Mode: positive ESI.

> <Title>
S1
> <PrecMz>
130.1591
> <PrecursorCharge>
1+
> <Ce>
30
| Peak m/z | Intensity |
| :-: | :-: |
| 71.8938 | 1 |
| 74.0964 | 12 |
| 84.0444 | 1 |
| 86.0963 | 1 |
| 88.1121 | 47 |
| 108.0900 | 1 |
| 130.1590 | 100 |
Ion formula C8H20N+; adduct and structure open. Likely class: Organonitrogen compounds. Estimated probability 1.00. RT 48 s.
Annotated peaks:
- 74.0964 C4H12N+ loss of C4H8
- 88.1121 C5H14N+ loss of C3H6
- 130.1590 C8H20N+ precursor

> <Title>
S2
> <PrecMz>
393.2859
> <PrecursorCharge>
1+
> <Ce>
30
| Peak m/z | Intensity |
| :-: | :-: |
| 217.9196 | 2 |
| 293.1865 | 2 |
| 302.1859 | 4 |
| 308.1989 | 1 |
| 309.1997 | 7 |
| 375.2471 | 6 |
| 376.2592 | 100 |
Ion formula probably C21H37N4O3+. Estimated probability 0.60. RT 47 s.
Annotated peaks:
- 376.2592 C21H34N3O3+ loss of NH3
Possible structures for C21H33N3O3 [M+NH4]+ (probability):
- CC(C)(C)C(=O)Nc1cc(NC(=O)C(C)(C)C)cc(NC(=O)C(C)(C)C)c1 (35%)
- N-[3,5-bis(3-methylbutanoylamino)phenyl]-3-methylbutanamide, CC(C)CC(=O)Nc1cc(NC(=O)CC(C)C)cc(NC(=O)CC(C)C)c1 (18%)
- none of these (47%)

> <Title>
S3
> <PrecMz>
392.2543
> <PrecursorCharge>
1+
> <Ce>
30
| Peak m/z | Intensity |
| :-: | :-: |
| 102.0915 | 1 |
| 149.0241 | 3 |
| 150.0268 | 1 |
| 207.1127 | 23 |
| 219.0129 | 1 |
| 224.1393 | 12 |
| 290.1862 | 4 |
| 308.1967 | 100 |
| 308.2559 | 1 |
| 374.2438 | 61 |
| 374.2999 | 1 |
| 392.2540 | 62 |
Ion formula C21H34N3O4+; adduct and structure open. Likely class: Benzene and substituted derivatives. Estimated probability 1.00. RT 47 s.
Annotated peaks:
- 207.1127 C11H15N2O2+ loss of C10H19NO2
- 224.1393 C11H18N3O2+ loss of C10H16O2
- 290.1862 C16H24N3O2+ loss of C5H10O2
- 308.1967 C16H26N3O3+ loss of C5H8O
- 374.2438 C21H32N3O3+ loss of H2O
- 392.2540 C21H34N3O4+ precursor

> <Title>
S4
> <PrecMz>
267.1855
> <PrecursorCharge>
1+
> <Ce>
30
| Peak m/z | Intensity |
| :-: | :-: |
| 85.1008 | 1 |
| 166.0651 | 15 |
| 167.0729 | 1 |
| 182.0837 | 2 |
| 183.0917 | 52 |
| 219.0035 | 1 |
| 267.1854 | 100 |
Ion formula C18H23N2+; adduct and structure open. Estimated probability 1.00. RT 49 s.
Annotated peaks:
- 166.0651 C12H8N+ loss of C6H15N
- 183.0917 C12H11N2+ loss of C6H12
- 267.1854 C18H23N2+ precursor
Possible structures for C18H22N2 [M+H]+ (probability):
- CC(C)CC(C)N=C1C=CC(=Nc2ccccc2)C=C1 (30%)
- CCC(C)C(C)N=C1C=CC(=Nc2ccccc2)C=C1 (4%)
- none of these (66%)

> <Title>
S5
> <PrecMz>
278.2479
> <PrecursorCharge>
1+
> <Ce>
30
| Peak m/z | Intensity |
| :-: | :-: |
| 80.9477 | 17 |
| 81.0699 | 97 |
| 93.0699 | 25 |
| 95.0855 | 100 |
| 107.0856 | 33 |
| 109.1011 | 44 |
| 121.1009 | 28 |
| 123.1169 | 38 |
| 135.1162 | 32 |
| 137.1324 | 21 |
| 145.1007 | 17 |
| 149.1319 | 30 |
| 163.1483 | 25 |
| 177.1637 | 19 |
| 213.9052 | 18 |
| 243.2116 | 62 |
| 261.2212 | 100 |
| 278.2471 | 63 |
Ion formula C18H32NO+; adduct and structure open. Estimated probability 0.96. RT 47 s.
Annotated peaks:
- 81.0699 C6H9+ loss of C12H23NO
- 93.0699 C7H9+ loss of C11H23NO
- 95.0855 C7H11+ loss of C11H21NO
- 107.0856 C8H11+ loss of C10H21NO
- 109.1011 C8H13+ loss of C10H19NO
- 121.1009 C9H13+ loss of C9H19NO
- 123.1169 C9H15+ loss of C9H17NO
- 135.1162 C10H15+ loss of C8H17NO
- 137.1324 C10H17+ loss of C8H15NO
- 145.1007 C11H13+ loss of C7H19NO
- 149.1319 C11H17+ loss of C7H15NO
- 163.1483 C12H19+ loss of C6H13NO
- 177.1637 C13H21+ loss of C5H11NO
- 243.2116 C18H27+ loss of H2O + NH3
- 261.2212 C18H29O+ loss of NH3
- 278.2471 C18H32NO+ precursor

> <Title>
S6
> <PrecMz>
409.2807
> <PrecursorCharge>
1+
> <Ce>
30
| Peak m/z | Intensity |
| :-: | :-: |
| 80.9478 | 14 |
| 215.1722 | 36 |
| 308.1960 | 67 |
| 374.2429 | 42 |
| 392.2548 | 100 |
Ion formula probably C21H37N4O4+. Estimated probability 0.89. RT 46 s.
Annotated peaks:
- 308.1960 C16H26N3O3+ loss of C5H11NO
- 374.2429 C21H32N3O3+ loss of H2O + NH3
- 392.2548 C21H34N3O4+ loss of NH3
Possible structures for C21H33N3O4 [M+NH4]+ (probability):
- CC(C)(C)C(=O)Nc1cc(NC(=O)C(C)(C)C)c(O)c(NC(=O)C(C)(C)C)c1 (in silico) (17%)
- none of these (83%)

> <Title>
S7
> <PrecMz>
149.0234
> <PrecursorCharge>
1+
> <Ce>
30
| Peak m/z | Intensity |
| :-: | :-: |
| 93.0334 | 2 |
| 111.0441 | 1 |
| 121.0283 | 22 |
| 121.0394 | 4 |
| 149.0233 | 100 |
Ion formula C8H5O3+; adduct and structure open. Estimated probability 1.00. RT 48 s.
Annotated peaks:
- 93.0334 C6H5O+ loss of C2O2
- 121.0283 C7H5O2+ loss of CO
- 149.0233 C8H5O3+ precursor

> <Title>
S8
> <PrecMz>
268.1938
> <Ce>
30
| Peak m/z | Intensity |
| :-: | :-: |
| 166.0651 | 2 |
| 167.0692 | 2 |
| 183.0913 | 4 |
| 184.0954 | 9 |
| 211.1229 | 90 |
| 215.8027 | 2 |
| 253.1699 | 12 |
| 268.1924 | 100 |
Unknown. RT 50 s.

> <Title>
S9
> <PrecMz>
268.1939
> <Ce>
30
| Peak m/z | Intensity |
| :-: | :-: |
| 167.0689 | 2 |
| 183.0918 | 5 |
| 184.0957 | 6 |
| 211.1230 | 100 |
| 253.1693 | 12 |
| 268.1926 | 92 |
Unassigned. RT 47 s.

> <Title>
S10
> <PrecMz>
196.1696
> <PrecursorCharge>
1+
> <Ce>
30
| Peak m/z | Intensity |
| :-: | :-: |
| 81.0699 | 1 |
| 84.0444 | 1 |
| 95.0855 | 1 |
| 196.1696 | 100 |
Ion formula C12H22NO+; adduct and structure open. Estimated probability 1.00. RT 48 s.
Annotated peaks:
- 81.0699 C6H9+ loss of C6H13NO
- 84.0444 C4H6NO+ loss of C8H16
- 95.0855 C7H11+ loss of C5H11NO
- 196.1696 C12H22NO+ precursor

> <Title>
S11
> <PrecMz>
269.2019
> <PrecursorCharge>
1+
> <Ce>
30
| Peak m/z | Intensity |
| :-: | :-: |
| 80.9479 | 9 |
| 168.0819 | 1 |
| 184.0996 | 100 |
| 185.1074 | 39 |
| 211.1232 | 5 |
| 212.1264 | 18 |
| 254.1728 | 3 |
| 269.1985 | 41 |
[M+H]+ of C18H24N2: 6PPD, CC(C)CC(C)Nc1ccc(Nc2ccccc2)cc1. Likely class: Organonitrogen compounds. Estimated probability 0.95. RT 47 s.
Annotated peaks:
- 184.0996 C12H12N2+•
- 185.1074 C12H13N2+ loss of C6H12
- 211.1232 C14H15N2+ loss of C4H10
- 269.1985 C18H25N2+ precursor
Possible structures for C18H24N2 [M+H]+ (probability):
- 6PPD, CC(C)CC(C)Nc1ccc(Nc2ccccc2)cc1 (95%)
- none of these (5%)

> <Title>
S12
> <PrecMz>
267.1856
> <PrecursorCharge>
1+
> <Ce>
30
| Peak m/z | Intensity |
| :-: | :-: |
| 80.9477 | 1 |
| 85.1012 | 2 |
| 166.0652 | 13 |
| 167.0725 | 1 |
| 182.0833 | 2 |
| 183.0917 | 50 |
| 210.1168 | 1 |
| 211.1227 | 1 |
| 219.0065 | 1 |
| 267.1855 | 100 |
Ion formula C18H23N2+; adduct and structure open. Estimated probability 1.00. RT 46 s.
Annotated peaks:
- 166.0652 C12H8N+ loss of C6H15N
- 183.0917 C12H11N2+ loss of C6H12
- 267.1855 C18H23N2+ precursor
Possible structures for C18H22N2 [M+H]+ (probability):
- CC(C)CC(C)N=C1C=CC(=Nc2ccccc2)C=C1 (30%)
- CCC(C)C(C)N=C1C=CC(=Nc2ccccc2)C=C1 (4%)
- none of these (66%)

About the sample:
Organism or sample type: Homo sapiens
Acquired on: Thermo Q Exactive HF hybrid Orbitrap
Treatment: fatty acid supplementation
Mass range: lowmz
Time: 6 days
Material: iPSC-derived cardiomyocytes
Genotype: HADHA mutant
Method: reversed phase C18, positive mode
Study: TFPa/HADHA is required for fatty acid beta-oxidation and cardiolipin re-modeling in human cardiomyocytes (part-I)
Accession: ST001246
